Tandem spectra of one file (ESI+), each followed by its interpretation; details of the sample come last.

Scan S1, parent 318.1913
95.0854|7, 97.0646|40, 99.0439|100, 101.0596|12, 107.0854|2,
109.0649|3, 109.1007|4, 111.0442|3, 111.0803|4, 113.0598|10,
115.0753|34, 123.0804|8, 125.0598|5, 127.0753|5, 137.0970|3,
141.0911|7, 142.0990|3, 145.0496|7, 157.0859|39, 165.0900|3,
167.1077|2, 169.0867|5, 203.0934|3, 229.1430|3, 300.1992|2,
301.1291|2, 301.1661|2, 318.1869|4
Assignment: C15H28NO6+; most likely C15H24O6 as [M+NH4]+. No structure assigned. Estimated probability 0.93. It comes off at 5.2 min.
Annotated peaks: 95.0854 C7H11+; 97.0646 C6H9O+; 99.0439 C5H7O2+; 101.0596 C5H9O2+; 109.1007 C8H13+; 113.0598 C6H9O2+; 115.0753 C6H11O2+; 123.0804 C8H11O+; 125.0598 C7H9O2+; 127.0753 C7H11O2+; 141.0911 C8H13O2+; 145.0496 C6H9O4+; 157.0859 C8H13O3+; 169.0867 C9H13O3+

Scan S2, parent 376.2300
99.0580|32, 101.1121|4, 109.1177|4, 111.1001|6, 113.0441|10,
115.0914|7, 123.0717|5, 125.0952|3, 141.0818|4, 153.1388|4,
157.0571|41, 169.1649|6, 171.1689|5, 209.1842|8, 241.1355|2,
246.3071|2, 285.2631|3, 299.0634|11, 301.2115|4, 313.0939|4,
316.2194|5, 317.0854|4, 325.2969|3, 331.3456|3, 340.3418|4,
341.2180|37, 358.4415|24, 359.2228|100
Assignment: Unassigned. It comes off at 3.4 min.

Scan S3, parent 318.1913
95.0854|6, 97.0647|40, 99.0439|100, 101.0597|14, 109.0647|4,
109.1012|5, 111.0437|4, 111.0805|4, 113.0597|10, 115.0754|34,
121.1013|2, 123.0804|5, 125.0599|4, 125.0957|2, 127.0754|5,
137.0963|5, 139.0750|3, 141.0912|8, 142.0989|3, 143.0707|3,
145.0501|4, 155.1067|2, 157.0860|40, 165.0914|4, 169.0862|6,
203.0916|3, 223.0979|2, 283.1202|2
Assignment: C15H28NO6+; most likely C15H24O6 as [M+NH4]+. No structure assigned. Estimated probability 0.93. It comes off at 4.8 min.
Annotated peaks: 95.0854 C7H11+; 97.0647 C6H9O+; 99.0439 C5H7O2+; 101.0597 C5H9O2+; 109.0647 C7H9O+; 109.1012 C8H13+; 111.0805 C7H11O+; 113.0597 C6H9O2+; 115.0754 C6H11O2+; 123.0804 C8H11O+; 125.0599 C7H9O2+; 127.0754 C7H11O2+; 137.0963 C9H13O+; 141.0912 C8H13O2+; 145.0501 C6H9O4+; 157.0860 C8H13O3+; 169.0862 C9H13O3+

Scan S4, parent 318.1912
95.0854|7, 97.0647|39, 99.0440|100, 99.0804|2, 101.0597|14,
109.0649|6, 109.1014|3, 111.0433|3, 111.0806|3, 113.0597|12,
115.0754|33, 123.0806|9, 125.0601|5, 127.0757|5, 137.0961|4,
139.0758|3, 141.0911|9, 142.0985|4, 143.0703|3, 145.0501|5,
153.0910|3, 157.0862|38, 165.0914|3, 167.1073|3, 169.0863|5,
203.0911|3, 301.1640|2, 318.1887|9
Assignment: Ion formula C15H28NO6+; adduct and structure open. Estimated probability 0.99. It comes off at 3.7 min.
Annotated peaks: 95.0854 C7H11+; 97.0647 C6H9O+; 99.0440 C5H7O2+; 101.0597 C5H9O2+; 109.0649 C7H9O+; 113.0597 C6H9O2+; 115.0754 C6H11O2+; 123.0806 C8H11O+; 125.0601 C7H9O2+; 127.0757 C7H11O2+; 137.0961 C9H13O+; 141.0911 C8H13O2+; 145.0501 C6H9O4+; 157.0862 C8H13O3+; 169.0863 C9H13O3+; 318.1887 C15H28NO6+ precursor

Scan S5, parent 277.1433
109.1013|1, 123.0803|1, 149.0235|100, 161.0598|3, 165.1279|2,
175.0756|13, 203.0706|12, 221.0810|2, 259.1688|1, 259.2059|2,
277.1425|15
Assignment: C16H21O4+; most likely C16H20O4 as [M+H]+. No structure assigned. Estimated probability 0.70. It comes off at 3.9 min.
Annotated peaks: 149.0235 C8H5O3+; 175.0756 C11H11O2+; 203.0706 C12H11O3+ (C4H10O lost); 277.1425 C16H21O4+ precursor

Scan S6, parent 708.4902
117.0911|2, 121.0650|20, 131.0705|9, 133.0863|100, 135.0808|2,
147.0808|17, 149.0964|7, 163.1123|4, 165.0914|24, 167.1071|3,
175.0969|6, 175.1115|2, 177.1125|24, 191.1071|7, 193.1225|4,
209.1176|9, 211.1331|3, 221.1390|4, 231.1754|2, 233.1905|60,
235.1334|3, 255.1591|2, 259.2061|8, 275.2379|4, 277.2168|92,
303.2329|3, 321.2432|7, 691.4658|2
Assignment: C36H70NO12+; most likely C36H66O12 as [M+NH4]+. No structure assigned. Estimated probability 0.90. It comes off at 5.6 min.
Possible structures for C36H66O12 [M+NH4]+ (probability): Octoxynol-11, CC(C)(C)CC(C)(C)c1ccc(OCCOCCOCCOCCOCCOCCOCCOCCOCCOCCOCCO)cc1 44%; CCCCCCCCc1ccc(OCCOCCOCCOCCOCCOCCOCCOCCOCCOCCOCCO)cc1 20%; other 36%
Annotated peaks: 121.0650 C8H9O+; 131.0705 C6H11O3+; 133.0863 C6H13O3+; 147.0808 C10H11O+; 149.0964 C10H13O+; 165.0914 C10H13O2+; 175.0969 C8H15O4+; 177.1125 C8H17O4+; 191.1071 C12H15O2+; 209.1176 C12H17O3+; 233.1905 C16H25O+; 259.2061 C18H27O+; 277.2168 C18H29O2+; 321.2432 C20H33O3+

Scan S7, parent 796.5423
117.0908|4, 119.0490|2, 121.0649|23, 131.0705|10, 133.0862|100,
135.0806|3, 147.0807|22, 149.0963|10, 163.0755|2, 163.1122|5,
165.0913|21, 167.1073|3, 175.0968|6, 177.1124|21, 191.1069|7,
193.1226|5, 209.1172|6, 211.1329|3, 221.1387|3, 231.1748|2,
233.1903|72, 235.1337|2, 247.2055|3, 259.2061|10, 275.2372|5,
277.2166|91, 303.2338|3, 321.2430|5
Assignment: C40H78NO14+; most likely C40H74O14 as [M+NH4]+. No structure assigned. Estimated probability 0.92. It comes off at 5.6 min.
Possible structures for C40H74O14 [M+NH4]+ (probability): Triton X-100.13, CC(C)(C)CC(C)(C)c1ccc(OCCOCCOCCOCCOCCOCCOCCOCCOCCOCCOCCOCCOCCO)cc1 46%; CCCCCCCCc1ccc(OCCOCCOCCOCCOCCOCCOCCOCCOCCOCCOCCOCCOCCO)cc1 13%; other 41%
Annotated peaks: 117.0908 C6H13O2+; 121.0649 C8H9O+; 131.0705 C6H11O3+; 133.0862 C6H13O3+; 147.0807 C10H11O+; 149.0963 C10H13O+; 163.1122 C11H15O+; 165.0913 C10H13O2+; 175.0968 C8H15O4+; 177.1124 C8H17O4+; 191.1069 C12H15O2+; 193.1226 C12H17O2+; 209.1172 C12H17O3+; 233.1903 C16H25O+; 259.2061 C18H27O+; 275.2372 C19H31O+; 277.2166 C18H29O2+; 321.2430 C20H33O3+

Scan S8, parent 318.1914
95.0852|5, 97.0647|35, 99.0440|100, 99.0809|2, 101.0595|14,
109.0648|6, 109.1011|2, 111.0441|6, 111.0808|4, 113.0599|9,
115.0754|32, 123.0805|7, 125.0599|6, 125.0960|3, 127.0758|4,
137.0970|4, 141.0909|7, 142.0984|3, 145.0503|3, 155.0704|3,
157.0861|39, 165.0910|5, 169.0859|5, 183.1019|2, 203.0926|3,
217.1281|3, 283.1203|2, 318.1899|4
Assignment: C15H28NO6+; most likely C15H24O6 as [M+NH4]+. No structure assigned. Estimated probability 0.93. It comes off at 3.1 min.
Annotated peaks: 95.0852 C7H11+; 97.0647 C6H9O+; 99.0440 C5H7O2+; 101.0595 C5H9O2+; 109.0648 C7H9O+; 111.0441 C6H7O2+; 111.0808 C7H11O+; 113.0599 C6H9O2+; 115.0754 C6H11O2+; 123.0805 C8H11O+; 125.0599 C7H9O2+; 141.0909 C8H13O2+; 157.0861 C8H13O3+; 165.0910 C10H13O2+; 169.0859 C9H13O3+; 318.1899 C15H28NO6+ precursor

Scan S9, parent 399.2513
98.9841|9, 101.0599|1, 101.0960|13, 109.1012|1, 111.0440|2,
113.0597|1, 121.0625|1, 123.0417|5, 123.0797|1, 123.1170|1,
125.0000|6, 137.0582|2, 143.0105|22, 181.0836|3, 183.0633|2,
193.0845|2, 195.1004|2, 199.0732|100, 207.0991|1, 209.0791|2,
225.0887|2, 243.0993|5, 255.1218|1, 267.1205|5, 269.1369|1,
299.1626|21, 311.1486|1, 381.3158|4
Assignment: Tentative: Tri(butoxyethyl)phosphate (C18H39O7P, [M+H]+), CCCCOCCOP(=O)(OCCOCCCC)OCCOCCCC, or a close isomer. (Organic acids and derivatives / Organic phosphoric acids and derivatives). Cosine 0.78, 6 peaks. It comes off at 4.8 min.
Annotated peaks: 125.0000 C2H6O4P+; 143.0105 C2H8O5P+; 199.0732 C6H16O5P+; 225.0887 C8H18O5P+; 243.0993 C8H20O6P+; 299.1626 C12H28O6P+

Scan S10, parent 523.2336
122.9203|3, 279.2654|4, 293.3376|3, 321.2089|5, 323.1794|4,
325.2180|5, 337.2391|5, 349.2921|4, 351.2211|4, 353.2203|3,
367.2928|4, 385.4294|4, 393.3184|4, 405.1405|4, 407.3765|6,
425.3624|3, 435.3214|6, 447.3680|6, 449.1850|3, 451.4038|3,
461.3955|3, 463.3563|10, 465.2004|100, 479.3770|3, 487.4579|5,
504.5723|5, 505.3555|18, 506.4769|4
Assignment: No confident match or formula. It comes off at 4.4 min.

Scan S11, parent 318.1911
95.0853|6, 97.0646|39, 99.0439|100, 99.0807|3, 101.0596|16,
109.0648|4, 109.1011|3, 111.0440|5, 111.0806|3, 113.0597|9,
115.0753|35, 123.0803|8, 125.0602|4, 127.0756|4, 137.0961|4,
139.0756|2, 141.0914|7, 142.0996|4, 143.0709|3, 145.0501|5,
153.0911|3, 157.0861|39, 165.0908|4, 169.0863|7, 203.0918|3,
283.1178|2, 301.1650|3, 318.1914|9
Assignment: Ion formula C15H28NO6+; adduct and structure open. Estimated probability 0.99. It comes off at 4.6 min.
Annotated peaks: 95.0853 C7H11+; 97.0646 C6H9O+; 99.0439 C5H7O2+; 101.0596 C5H9O2+; 111.0440 C6H7O2+; 113.0597 C6H9O2+; 115.0753 C6H11O2+; 123.0803 C8H11O+; 137.0961 C9H13O+; 141.0914 C8H13O2+; 145.0501 C6H9O4+; 157.0861 C8H13O3+; 169.0863 C9H13O3+; 318.1914 C15H28NO6+ precursor

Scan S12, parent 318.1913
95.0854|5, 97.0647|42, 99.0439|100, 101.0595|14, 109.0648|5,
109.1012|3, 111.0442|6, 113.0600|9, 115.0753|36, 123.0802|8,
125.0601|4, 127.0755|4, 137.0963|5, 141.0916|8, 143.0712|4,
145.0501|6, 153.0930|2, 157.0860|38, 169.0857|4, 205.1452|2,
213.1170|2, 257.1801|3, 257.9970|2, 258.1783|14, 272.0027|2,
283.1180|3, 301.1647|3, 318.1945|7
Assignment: C15H28NO6+; most likely C15H24O6 as [M+NH4]+. No structure assigned. Estimated probability 0.93. It comes off at 3.5 min.
Annotated peaks: 95.0854 C7H11+; 97.0647 C6H9O+; 99.0439 C5H7O2+; 101.0595 C5H9O2+; 109.0648 C7H9O+; 111.0442 C6H7O2+; 113.0600 C6H9O2+; 115.0753 C6H11O2+; 123.0802 C8H11O+; 137.0963 C9H13O+; 141.0916 C8H13O2+; 145.0501 C6H9O4+; 157.0860 C8H13O3+; 318.1945 C15H28NO6+ precursor

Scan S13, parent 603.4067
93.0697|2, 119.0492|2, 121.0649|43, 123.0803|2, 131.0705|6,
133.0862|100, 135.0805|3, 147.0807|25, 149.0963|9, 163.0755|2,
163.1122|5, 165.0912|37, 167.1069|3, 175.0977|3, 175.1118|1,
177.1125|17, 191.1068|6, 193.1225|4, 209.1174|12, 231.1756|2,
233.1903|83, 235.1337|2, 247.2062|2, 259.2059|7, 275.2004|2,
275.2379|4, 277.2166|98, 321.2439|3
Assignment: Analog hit: Nonoxynol-9 | CCCCCCCCCc1ccc(OCCOCCOCCOCCOCCOCCOCCOCCOCCO)cc1 | [M+H]+ | delta -14.0157 | -CH2. Ion C32H59O10+, neutral C32H58O10. Most simply one CH2 fewer (demethylated form or lower homolog), position undetermined. The link is tentative. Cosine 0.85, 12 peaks. It comes off at 5.8 min.
Annotated peaks: 121.0649 C8H9O+; 133.0862 C6H13O3+; 147.0807 C10H11O+; 165.0912 C10H13O2+; 175.1118 C12H15O+; 177.1125 C8H17O4+; 209.1174 C12H17O3+; 233.1903 C16H25O+; 235.1337 C14H19O3+; 247.2062 C17H27O+; 277.2166 C18H29O2+; 321.2439 C20H33O3+

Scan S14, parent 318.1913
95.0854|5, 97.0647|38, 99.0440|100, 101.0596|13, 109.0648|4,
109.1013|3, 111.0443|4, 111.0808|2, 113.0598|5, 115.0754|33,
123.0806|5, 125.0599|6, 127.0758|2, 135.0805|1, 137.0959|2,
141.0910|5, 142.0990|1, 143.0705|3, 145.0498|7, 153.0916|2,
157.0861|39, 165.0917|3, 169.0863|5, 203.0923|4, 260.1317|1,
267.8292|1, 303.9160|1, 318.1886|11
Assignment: C15H28NO6+; most likely C15H24O6 as [M+NH4]+. No structure assigned. Estimated probability 0.93. It comes off at 2.9 min.
Annotated peaks: 95.0854 C7H11+; 97.0647 C6H9O+; 99.0440 C5H7O2+; 101.0596 C5H9O2+; 113.0598 C6H9O2+; 115.0754 C6H11O2+; 123.0806 C8H11O+; 125.0599 C7H9O2+; 141.0910 C8H13O2+; 145.0498 C6H9O4+; 157.0861 C8H13O3+; 169.0863 C9H13O3+; 203.0923 C9H15O5+; 318.1886 C15H28NO6+ precursor

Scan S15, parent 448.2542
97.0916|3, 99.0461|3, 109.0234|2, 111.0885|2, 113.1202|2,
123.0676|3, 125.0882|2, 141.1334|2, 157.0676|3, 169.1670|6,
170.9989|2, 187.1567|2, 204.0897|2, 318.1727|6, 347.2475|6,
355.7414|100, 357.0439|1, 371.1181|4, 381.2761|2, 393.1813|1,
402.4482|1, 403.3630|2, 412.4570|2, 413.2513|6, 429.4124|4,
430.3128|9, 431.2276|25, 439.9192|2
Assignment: Unassigned. It comes off at 5.2 min.

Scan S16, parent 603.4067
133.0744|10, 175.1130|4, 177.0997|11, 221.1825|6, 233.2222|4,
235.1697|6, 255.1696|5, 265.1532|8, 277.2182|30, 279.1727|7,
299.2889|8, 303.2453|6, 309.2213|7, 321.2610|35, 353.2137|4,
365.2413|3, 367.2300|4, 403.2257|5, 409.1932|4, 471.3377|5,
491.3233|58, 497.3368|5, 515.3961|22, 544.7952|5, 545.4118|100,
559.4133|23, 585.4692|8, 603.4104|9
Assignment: Not annotated. It comes off at 5.8 min.

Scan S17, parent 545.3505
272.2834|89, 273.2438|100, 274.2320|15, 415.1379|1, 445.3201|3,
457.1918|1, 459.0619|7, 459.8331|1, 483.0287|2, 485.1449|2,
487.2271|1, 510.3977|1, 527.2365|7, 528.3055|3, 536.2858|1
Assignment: No annotation. It comes off at 5.6 min.

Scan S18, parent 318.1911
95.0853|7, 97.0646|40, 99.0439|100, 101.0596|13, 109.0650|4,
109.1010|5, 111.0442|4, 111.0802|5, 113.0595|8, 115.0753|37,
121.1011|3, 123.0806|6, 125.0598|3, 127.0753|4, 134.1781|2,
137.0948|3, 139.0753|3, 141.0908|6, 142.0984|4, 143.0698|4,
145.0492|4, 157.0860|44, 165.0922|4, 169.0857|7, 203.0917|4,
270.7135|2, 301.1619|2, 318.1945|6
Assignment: Ion formula C15H28NO6+; adduct and structure open. Estimated probability 0.99. It comes off at 4.1 min.
Annotated peaks: 95.0853 C7H11+; 97.0646 C6H9O+; 99.0439 C5H7O2+; 101.0596 C5H9O2+; 109.0650 C7H9O+; 109.1010 C8H13+; 111.0802 C7H11O+; 113.0595 C6H9O2+; 115.0753 C6H11O2+; 123.0806 C8H11O+; 127.0753 C7H11O2+; 141.0908 C8H13O2+; 143.0698 C7H11O3+; 145.0492 C6H9O4+; 157.0860 C8H13O3+; 169.0857 C9H13O3+; 318.1945 C15H28NO6+ precursor

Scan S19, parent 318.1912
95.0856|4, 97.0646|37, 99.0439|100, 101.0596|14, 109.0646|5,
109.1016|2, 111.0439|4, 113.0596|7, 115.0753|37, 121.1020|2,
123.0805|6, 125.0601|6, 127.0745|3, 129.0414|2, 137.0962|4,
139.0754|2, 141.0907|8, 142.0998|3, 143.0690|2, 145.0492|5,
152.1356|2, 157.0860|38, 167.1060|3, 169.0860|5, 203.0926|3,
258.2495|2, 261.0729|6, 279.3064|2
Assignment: C15H28NO6+; most likely C15H24O6 as [M+NH4]+. No structure assigned. Estimated probability 0.93. It comes off at 3.9 min.
Annotated peaks: 95.0856 C7H11+; 97.0646 C6H9O+; 99.0439 C5H7O2+; 101.0596 C5H9O2+; 109.0646 C7H9O+; 113.0596 C6H9O2+; 115.0753 C6H11O2+; 123.0805 C8H11O+; 125.0601 C7H9O2+; 141.0907 C8H13O2+; 145.0492 C6H9O4+; 157.0860 C8H13O3+; 169.0860 C9H13O3+

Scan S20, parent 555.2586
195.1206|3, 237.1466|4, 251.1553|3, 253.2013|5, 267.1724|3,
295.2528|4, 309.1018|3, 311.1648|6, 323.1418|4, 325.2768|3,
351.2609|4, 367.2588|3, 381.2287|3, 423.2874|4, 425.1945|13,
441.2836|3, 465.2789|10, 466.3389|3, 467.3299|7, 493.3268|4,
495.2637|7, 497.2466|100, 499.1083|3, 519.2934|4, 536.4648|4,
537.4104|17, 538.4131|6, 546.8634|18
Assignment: Not annotated. It comes off at 4.2 min.

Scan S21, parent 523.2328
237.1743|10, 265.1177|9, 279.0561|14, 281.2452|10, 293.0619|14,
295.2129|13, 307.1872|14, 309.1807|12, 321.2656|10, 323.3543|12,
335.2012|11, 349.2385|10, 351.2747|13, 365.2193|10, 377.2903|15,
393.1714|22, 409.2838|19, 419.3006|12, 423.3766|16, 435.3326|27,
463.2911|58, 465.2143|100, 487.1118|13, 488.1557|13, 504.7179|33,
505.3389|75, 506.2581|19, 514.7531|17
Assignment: Not annotated. It comes off at 4.2 min.

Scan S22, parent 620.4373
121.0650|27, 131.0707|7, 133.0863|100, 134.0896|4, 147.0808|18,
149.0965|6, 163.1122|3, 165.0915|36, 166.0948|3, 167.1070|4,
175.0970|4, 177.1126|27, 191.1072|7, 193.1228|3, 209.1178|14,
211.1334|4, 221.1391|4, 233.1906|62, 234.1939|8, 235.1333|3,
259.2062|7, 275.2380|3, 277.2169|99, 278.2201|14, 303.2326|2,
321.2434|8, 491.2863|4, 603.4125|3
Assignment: C32H62NO10+; most likely C32H58O10 as [M+NH4]+. No structure assigned. Likely class: Benzene and substituted derivatives. Estimated probability 1.00. It comes off at 5.7 min.
Possible structures for C32H58O10 [M+NH4]+ (probability): Igepal CA, CC(C)(C)CC(C)(C)c1ccc(OCCOCCOCCOCCOCCOCCOCCOCCOCCO)cc1 44%; CCCCCCCCc1ccc(OCCOCCOCCOCCOCCOCCOCCOCCOCCO)cc1 14%; other 42%
Annotated peaks: 121.0650 C8H9O+; 131.0707 C6H11O3+; 133.0863 C6H13O3+; 147.0808 C10H11O+; 149.0965 C10H13O+; 165.0915 C10H13O2+; 167.1070 C10H15O2+; 177.1126 C8H17O4+; 191.1072 C12H15O2+; 209.1178 C12H17O3+; 221.1391 C10H21O5+; 233.1906 C16H25O+; 259.2062 C18H27O+; 277.2169 C18H29O2+; 321.2434 C20H33O3+

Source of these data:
Source: Homo sapiens
Instrument: LTQ Velos ETD
Material: blood plasma
Method: LC-MS/MS lipidomics, positive mode
Dataset: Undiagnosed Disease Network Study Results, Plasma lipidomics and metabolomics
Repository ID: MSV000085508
